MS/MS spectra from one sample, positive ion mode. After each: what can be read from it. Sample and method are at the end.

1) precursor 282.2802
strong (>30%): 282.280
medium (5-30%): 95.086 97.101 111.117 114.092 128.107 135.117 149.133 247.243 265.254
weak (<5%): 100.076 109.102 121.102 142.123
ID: Lipid FA 18:1 amide (C18H35NO, [M+H]+), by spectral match. tR 1968 s.

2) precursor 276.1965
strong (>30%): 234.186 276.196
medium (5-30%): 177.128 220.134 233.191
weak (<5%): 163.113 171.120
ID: Ion formula C17H26NO2+; adduct and structure open. Confidence 0.99. tR 2001 s.

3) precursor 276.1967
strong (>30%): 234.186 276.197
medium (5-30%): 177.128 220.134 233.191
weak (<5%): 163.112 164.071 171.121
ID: Ion formula C17H26NO2+; adduct and structure open. Confidence 0.99. tR 1958 s.

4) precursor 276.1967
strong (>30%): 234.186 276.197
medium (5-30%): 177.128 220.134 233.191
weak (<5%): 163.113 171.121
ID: Ion formula C17H26NO2+; adduct and structure open. Confidence 0.99. tR 1905 s.

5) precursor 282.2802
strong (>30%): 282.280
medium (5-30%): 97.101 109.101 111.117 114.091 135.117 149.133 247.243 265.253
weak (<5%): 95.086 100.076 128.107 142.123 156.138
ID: FA 18:1 amide, C18H35NO, [M+H]+ (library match). tR 1904 s.

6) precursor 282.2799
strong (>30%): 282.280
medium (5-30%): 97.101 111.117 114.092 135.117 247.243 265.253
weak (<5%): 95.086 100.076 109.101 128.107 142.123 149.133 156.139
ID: FA 18:1 amide, C18H35NO, [M+H]+ (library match). tR 1882 s.

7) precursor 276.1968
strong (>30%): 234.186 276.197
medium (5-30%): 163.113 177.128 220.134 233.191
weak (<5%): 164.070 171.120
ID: Ion formula C17H26NO2+; adduct and structure open. Confidence 0.99. tR 1915 s.

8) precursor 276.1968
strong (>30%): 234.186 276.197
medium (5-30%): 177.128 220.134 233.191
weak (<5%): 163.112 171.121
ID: Ion formula C17H26NO2+; adduct and structure open. Confidence 0.99. tR 1937 s.

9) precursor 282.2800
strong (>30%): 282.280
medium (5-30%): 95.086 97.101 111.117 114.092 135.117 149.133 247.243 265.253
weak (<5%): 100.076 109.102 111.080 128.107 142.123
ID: FA 18:1 amide, C18H35NO, [M+H]+ (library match). tR 1925 s.

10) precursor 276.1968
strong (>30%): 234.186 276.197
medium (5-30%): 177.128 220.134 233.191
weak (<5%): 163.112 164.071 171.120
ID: Ion formula C17H26NO2+; adduct and structure open. Confidence 0.99. tR 1969 s.

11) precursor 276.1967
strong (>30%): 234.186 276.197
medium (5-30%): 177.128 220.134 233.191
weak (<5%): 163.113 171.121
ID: Ion formula C17H26NO2+; adduct and structure open. Confidence 0.99. tR 1947 s.

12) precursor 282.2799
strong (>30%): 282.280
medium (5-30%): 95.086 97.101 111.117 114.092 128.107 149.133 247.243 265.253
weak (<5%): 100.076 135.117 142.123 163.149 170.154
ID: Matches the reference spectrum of FA 18:1 amide: C18H35NO, ion [M+H]+. tR 2010 s.

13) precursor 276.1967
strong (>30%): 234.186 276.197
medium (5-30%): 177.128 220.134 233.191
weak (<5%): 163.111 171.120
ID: Ion formula C17H26NO2+; adduct and structure open. Confidence 0.99. tR 1894 s.

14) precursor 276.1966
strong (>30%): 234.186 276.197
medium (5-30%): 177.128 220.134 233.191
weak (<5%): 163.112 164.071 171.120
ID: Ion formula C17H26NO2+; adduct and structure open. Confidence 0.99. tR 1926 s.

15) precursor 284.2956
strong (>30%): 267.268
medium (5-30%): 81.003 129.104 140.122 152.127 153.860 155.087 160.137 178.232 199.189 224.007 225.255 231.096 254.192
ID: Ion formula C18H38NO+; adduct and structure open. Confidence 0.99. tR 2028 s.

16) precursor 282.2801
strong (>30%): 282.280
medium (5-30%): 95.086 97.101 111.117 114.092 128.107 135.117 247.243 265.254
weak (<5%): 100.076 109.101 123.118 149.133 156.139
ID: [M+H]+ of FA 18:1 amide, C18H35NO; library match, given at the level the spectrum supports. tR 1893 s.

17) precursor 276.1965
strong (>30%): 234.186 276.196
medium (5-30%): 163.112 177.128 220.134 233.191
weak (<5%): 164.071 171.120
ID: Ion formula C17H26NO2+; adduct and structure open. Confidence 0.99. tR 2011 s.

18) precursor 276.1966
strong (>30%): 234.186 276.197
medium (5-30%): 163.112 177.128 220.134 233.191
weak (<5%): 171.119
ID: Ion formula C17H26NO2+; adduct and structure open. Confidence 0.99. tR 2033 s.

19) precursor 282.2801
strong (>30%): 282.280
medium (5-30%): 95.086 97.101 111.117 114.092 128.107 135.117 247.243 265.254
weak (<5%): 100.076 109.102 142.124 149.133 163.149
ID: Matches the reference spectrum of FA 18:1 amide: C18H35NO, ion [M+H]+. The chain is known only by its carbons and double bonds. tR 1946 s.

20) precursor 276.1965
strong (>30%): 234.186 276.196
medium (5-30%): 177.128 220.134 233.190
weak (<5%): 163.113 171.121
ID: Ion formula C17H26NO2+; adduct and structure open. Confidence 0.99. tR 1883 s.

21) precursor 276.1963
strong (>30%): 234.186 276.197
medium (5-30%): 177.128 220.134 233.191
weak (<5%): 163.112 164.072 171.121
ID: Ion formula C17H26NO2+; adduct and structure open. Confidence 0.99. tR 1990 s.

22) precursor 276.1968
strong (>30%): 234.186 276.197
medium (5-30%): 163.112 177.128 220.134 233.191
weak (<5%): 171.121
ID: Ion formula C17H26NO2+; adduct and structure open. Confidence 0.99. tR 1872 s.

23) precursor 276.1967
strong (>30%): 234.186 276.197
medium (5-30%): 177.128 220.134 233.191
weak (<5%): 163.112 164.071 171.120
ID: Ion formula C17H26NO2+; adduct and structure open. Confidence 0.99. tR 2022 s.

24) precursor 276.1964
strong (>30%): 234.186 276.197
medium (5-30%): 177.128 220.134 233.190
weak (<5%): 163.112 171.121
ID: Ion formula C17H26NO2+; adduct and structure open. Confidence 0.99. tR 1979 s.

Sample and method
Organism or sample type: Homo sapiens
Acquired on: LTQ Orbitrap Velos
Sample: material: cells; treatment: mock infection; strain: HEK293T-ACE2
Data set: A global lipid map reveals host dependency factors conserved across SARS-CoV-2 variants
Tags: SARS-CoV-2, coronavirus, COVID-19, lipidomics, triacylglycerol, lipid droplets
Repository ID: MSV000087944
